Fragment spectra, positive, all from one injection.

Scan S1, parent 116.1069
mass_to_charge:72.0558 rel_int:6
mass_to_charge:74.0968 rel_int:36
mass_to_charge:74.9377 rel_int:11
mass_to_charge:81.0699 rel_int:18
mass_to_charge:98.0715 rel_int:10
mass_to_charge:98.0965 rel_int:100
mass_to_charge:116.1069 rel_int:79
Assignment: The ion is C6H14NO+. (p = 1.00). Retention 11.1 min.
Peak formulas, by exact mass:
  74.0968 C4H12N+ (loss of C2H2O)
  81.0699 C6H9+ (loss of H2O + NH3)
  98.0965 C6H12N+ (loss of H2O)
  116.1069 precursor

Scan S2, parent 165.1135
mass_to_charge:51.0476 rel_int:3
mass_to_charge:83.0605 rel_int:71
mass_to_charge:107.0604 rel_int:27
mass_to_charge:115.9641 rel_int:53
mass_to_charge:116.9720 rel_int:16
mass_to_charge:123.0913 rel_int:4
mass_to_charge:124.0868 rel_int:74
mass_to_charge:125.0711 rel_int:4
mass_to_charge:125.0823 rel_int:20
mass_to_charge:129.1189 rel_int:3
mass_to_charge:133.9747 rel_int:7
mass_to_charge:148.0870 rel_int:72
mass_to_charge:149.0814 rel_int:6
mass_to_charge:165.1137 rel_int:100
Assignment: The ion is C8H13N4+. (p = 1.00). Retention 11.0 min.
Peak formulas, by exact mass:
  83.0605 C4H7N2+ (loss of C4H6N2)
  107.0604 C6H7N2+ (loss of C2H6N2)
  123.0913 C7H11N2+ (loss of CH2N2)
  124.0868 C6H10N3+ (loss of C2H3N)
  125.0823 C5H9N4+ (loss of C3H4)
  148.0870 C8H10N3+ (loss of NH3)
  149.0814 C7H9N4+ (loss of CH4)
  165.1137 precursor

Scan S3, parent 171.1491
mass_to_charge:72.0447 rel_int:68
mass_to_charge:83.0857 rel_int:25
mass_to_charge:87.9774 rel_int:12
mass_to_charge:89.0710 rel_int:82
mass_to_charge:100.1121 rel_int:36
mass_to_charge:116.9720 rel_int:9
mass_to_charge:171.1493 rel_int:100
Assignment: C9H19N2O+; most likely C9H18N2O as [M+H]+. No structure assigned. (p = 0.92). Retention 10.9 min.
Peak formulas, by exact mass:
  72.0447 C3H6NO+ (loss of C6H13N)
  83.0857 C6H11+ (loss of C3H8N2O)
  89.0710 C3H9N2O+ (loss of C6H10)
  100.1121 C6H14N+ (loss of C3H5NO)
  171.1493 precursor

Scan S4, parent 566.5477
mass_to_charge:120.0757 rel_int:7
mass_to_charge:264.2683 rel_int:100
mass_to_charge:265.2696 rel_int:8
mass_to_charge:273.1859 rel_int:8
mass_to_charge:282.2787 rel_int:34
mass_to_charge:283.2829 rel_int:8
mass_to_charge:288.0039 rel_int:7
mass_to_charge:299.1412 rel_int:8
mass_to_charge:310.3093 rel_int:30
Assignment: Head-group and chain ions give ceramide: Cer 18:1;O2/18:0, C36H71NO3, [M+H]+. Retention 11.0 min.
Peak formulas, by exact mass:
  264.2683 C18H34N+
  282.2787 C18H36NO+
  310.3093 C20H40NO+

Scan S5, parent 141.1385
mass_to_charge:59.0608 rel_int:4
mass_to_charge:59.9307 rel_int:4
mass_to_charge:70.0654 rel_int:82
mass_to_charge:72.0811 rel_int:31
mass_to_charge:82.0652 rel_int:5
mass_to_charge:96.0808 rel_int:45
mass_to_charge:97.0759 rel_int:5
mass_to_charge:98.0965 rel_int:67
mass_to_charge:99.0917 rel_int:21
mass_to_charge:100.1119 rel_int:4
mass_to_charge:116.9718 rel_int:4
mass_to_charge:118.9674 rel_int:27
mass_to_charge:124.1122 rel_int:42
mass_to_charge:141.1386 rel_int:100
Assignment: C8H17N2+; most likely C8H16N2 as [M+H]+. No structure assigned. (p = 0.73). Retention 11.7 min.
Peak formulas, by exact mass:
  59.0608 C2H7N2+ (loss of C6H10)
  70.0654 C4H8N+ (loss of C4H9N)
  72.0811 C4H10N+ (loss of C4H7N)
  82.0652 C5H8N+ (loss of C3H9N)
  96.0808 C6H10N+ (loss of C2H7N)
  97.0759 C5H9N2+ (loss of C3H8)
  98.0965 C6H12N+ (loss of C2H5N)
  99.0917 C5H11N2+ (loss of C3H6)
  100.1119 C6H14N+ (loss of C2H3N)
  124.1122 C8H14N+ (loss of NH3)
  141.1386 precursor

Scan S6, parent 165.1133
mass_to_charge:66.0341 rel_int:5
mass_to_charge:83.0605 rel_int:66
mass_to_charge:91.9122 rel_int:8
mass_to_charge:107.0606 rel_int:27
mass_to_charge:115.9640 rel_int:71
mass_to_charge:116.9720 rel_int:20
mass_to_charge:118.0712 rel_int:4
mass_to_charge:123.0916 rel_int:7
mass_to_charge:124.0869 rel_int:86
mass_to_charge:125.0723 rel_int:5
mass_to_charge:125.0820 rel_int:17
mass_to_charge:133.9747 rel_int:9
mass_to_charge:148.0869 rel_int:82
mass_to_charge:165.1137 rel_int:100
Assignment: The ion is C8H13N4+. (p = 1.00). Retention 10.5 min.
Peak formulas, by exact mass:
  66.0341 C4H4N+ (loss of C4H9N3)
  83.0605 C4H7N2+ (loss of C4H6N2)
  107.0606 C6H7N2+ (loss of C2H6N2)
  123.0916 C7H11N2+ (loss of CH2N2)
  124.0869 C6H10N3+ (loss of C2H3N)
  125.0820 C5H9N4+ (loss of C3H4)
  148.0869 C8H10N3+ (loss of NH3)
  165.1137 precursor

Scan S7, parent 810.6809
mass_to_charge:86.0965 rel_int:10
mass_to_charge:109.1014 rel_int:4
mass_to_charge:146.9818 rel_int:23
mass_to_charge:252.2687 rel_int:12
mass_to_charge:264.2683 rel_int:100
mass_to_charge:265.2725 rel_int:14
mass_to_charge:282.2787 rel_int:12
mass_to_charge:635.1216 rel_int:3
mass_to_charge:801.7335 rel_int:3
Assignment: Lipid: HexCer 18:1;O2/24:1 (C48H91NO8, [M+H]+). Double-bond positions are not determined. Retention 11.7 min.
Peak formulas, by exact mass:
  252.2687 C17H34N+
  264.2683 C18H34N+
  282.2787 C18H36NO+

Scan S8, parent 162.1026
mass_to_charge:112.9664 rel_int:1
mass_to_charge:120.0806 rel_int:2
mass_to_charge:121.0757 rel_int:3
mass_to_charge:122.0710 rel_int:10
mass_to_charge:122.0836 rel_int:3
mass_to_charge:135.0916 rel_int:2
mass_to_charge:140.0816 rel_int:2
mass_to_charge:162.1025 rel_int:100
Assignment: The ion is C9H12N3+. (p = 1.00). Retention 11.7 min.
Peak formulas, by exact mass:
  120.0806 C8H10N+ (loss of CH2N2)
  121.0757 C7H9N2+ (loss of C2H3N)
  122.0710 C6H8N3+ (loss of C3H4)
  122.0836 C7H10N2+•
  135.0916 C8H11N2+ (loss of HCN)
  162.1025 precursor

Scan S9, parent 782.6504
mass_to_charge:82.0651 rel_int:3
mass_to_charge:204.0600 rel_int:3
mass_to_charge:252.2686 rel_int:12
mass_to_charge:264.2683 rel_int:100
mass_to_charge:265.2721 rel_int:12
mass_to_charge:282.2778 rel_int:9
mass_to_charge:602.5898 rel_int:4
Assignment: Fragments are those of a hexosylceramide. Mass fits HexCer 18:1;O2/22:1, C46H87NO8, as [M+H]+. Retention 11.7 min.
Peak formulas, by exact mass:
  252.2686 C17H34N+
  264.2683 C18H34N+

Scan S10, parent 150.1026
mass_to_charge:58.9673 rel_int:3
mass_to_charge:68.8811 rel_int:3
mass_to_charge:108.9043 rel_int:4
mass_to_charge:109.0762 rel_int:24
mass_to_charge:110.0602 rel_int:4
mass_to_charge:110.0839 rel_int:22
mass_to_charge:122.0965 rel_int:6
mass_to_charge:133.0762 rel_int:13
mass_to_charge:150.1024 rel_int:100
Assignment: The ion is C8H12N3+. (p = 1.00). Retention 11.1 min.
Peak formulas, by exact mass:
  109.0762 C6H9N2+ (loss of C2H3N)
  133.0762 C8H9N2+ (loss of NH3)
  150.1024 precursor

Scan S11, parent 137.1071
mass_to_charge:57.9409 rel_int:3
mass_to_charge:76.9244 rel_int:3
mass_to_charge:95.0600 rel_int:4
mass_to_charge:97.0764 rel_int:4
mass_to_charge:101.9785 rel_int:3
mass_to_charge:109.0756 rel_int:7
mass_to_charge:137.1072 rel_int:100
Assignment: C8H13N2+; most likely C8H12N2 as [M+H]+. No structure assigned. (p = 0.95). Retention 11.0 min.
Candidates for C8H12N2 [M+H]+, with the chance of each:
  2-Methyl-3-propylpyrazine, CCCc1nccnc1C 0.14
  2-cyclobutyl-1-methylimidazole, Cn1ccnc1C1CCC1 0.08
  2-Methyl-5-propylpyrazine, CCCc1cnc(C)cn1 0.07
  3-ethenyl-1-ethyl-5-methylpyrazole, C=Cc1cc(C)n(CC)n1 0.04
  3,5-dimethyl-1-prop-2-enylpyrazole, C=CCn1nc(C)cc1C 0.04
  none of these 0.63
Peak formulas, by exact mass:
  95.0600 C5H7N2+ (loss of C3H6)
  97.0764 C5H9N2+ (loss of C3H4)
  109.0756 C6H9N2+ (loss of C2H4)
  137.1072 precursor

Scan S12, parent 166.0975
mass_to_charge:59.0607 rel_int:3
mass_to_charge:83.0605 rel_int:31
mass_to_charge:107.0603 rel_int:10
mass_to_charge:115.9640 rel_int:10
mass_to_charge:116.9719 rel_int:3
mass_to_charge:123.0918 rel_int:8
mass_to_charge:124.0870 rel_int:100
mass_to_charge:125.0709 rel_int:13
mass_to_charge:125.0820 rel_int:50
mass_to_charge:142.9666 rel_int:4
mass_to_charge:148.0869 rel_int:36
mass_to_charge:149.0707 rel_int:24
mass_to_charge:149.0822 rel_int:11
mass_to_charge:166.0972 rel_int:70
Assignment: C8H12N3O+; most likely C8H11N3O as [M+H]+. No structure assigned. (p = 0.98). Retention 11.7 min.
Peak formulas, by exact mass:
  83.0605 C4H7N2+ (loss of C4H5NO)
  107.0603 C6H7N2+ (loss of C2H5NO)
  123.0918 C7H11N2+ (loss of HNCO)
  124.0870 C6H10N3+ (loss of C2H2O)
  125.0709 C6H9N2O+ (loss of C2H3N)
  148.0869 C8H10N3+ (loss of H2O)
  149.0707 C8H9N2O+ (loss of NH3)
  166.0972 precursor

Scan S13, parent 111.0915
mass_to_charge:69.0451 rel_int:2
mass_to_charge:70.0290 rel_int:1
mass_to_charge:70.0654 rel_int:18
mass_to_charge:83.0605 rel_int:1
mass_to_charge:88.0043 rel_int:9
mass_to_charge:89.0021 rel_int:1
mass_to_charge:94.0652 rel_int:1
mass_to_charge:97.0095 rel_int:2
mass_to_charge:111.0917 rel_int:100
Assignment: The ion is C6H11N2+. (p = 1.00). Retention 11.7 min.
Peak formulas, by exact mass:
  69.0451 C3H5N2+ (loss of C3H6)
  70.0654 C4H8N+ (loss of C2H3N)
  83.0605 C4H7N2+ (loss of C2H4)
  111.0917 precursor

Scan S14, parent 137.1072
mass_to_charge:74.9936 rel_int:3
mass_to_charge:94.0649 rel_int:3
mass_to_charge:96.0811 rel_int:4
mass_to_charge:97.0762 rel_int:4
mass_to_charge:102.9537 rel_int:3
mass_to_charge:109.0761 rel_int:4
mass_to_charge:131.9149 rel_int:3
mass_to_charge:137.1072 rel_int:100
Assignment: The ion is C8H13N2+. (p = 0.98). Retention 11.6 min.
Peak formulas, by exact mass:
  94.0649 C6H8N+ (loss of C2H5N)
  96.0811 C6H10N+ (loss of C2H3N)
  97.0762 C5H9N2+ (loss of C3H4)
  109.0761 C6H9N2+ (loss of C2H4)
  137.1072 precursor

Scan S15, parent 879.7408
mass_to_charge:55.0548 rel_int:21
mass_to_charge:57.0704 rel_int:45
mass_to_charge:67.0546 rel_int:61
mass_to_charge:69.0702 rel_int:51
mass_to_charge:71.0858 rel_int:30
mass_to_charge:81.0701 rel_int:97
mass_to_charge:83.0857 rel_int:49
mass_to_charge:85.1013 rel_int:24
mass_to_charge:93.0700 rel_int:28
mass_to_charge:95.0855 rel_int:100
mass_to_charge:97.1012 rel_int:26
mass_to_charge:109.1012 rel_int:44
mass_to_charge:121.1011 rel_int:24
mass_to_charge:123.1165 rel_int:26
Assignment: C55H100NaO6+; most likely C55H100O6 as [M+Na]+. No structure assigned. Likely class: Glycerolipids. (p = 0.90). Retention 10.8 min.
Peak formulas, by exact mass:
  55.0548 C4H7+
  57.0704 C4H9+
  67.0546 C5H7+
  69.0702 C5H9+
  71.0858 C5H11+
  81.0701 C6H9+
  83.0857 C6H11+
  85.1013 C6H13+
  93.0700 C7H9+
  95.0855 C7H11+
  97.1012 C7H13+
  109.1012 C8H13+
  121.1011 C9H13+
  123.1165 C9H15+

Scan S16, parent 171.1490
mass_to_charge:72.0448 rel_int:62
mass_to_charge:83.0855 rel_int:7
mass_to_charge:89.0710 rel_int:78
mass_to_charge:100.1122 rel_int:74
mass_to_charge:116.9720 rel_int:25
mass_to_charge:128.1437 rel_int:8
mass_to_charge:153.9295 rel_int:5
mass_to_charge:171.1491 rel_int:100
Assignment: C9H19N2O+; most likely C9H18N2O as [M+H]+. No structure assigned. (p = 0.91). Retention 11.4 min.
Peak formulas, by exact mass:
  72.0448 C3H6NO+ (loss of C6H13N)
  83.0855 C6H11+ (loss of C3H8N2O)
  89.0710 C3H9N2O+ (loss of C6H10)
  100.1122 C6H14N+ (loss of C3H5NO)
  128.1437 C8H18N+ (loss of HNCO)
  171.1491 precursor

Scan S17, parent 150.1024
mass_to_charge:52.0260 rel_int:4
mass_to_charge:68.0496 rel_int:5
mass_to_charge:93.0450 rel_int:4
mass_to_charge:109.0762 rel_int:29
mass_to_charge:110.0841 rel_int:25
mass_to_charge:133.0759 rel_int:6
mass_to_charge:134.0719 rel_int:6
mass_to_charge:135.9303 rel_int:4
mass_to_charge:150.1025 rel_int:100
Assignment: The ion is C8H12N3+. (p = 1.00). Retention 10.6 min.
Peak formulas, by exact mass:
  68.0496 C4H6N+ (loss of C4H6N2)
  93.0450 C5H5N2+ (loss of C3H7N)
  109.0762 C6H9N2+ (loss of C2H3N)
  133.0759 C8H9N2+ (loss of NH3)
  134.0719 C7H8N3+ (loss of CH4)
  150.1025 precursor

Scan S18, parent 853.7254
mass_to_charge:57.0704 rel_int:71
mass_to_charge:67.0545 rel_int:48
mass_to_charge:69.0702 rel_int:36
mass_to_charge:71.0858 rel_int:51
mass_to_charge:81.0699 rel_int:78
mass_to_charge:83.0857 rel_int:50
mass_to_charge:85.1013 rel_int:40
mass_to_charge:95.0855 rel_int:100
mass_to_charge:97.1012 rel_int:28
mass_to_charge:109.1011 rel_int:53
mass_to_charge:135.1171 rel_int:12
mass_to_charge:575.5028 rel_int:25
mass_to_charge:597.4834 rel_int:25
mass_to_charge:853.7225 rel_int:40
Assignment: C53H98NaO6+; most likely C53H98O6 as [M+Na]+. No structure assigned. Likely class: Glycerolipids. (p = 0.92). Retention 10.3 min.
Peak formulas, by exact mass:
  57.0704 C4H9+
  67.0545 C5H7+
  69.0702 C5H9+
  71.0858 C5H11+
  81.0699 C6H9+
  83.0857 C6H11+
  85.1013 C6H13+
  95.0855 C7H11+
  97.1012 C7H13+
  109.1011 C8H13+
  135.1171 C10H15+
  597.4834 C37H66NaO4+
  853.7225 precursor

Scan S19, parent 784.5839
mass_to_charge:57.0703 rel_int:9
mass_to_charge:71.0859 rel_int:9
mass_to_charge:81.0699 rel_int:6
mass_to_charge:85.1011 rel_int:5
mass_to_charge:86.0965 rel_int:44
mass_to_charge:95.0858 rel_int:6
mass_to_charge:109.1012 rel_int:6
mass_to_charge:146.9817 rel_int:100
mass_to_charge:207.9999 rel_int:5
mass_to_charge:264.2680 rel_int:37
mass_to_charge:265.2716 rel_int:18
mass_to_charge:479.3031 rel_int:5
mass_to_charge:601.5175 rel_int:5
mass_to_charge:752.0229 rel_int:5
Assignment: C42H84NNaO8P+; most likely C42H84NO8P as [M+Na]+. No structure assigned. Likely class: Glycerophospholipids. (p = 0.91). Retention 11.7 min.
Peak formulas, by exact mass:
  57.0703 C4H9+
  71.0859 C5H11+
  81.0699 C6H9+
  85.1011 C6H13+
  86.0965 C5H12N+
  95.0858 C7H11+
  109.1012 C8H13+
  146.9817 C2H5NaO4P+
  264.2680 C18H34N+

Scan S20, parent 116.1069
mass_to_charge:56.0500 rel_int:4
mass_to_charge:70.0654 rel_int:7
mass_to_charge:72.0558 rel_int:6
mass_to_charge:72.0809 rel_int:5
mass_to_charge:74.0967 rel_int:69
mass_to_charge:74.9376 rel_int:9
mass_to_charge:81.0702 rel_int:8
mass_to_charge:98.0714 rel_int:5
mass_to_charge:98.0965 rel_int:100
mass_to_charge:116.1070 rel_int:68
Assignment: The ion is C6H14NO+. (p = 1.00). Retention 11.6 min.
Peak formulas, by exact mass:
  70.0654 C4H8N+ (loss of C2H6O)
  72.0809 C4H10N+ (loss of C2H4O)
  74.0967 C4H12N+ (loss of C2H2O)
  81.0702 C6H9+ (loss of H2O + NH3)
  98.0965 C6H12N+ (loss of H2O)
  116.1070 precursor

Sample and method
Species: Mus musculus
Instrument: Q Exactive
Study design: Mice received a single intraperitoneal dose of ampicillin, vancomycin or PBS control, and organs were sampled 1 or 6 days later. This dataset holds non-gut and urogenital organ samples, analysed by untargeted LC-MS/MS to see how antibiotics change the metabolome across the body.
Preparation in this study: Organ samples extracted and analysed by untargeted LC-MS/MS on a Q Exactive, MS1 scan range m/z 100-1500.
Material: brain
Sex: female
Title: ABX 3D Mouse Plates 22-28
Tags: 3DMouse
Accession: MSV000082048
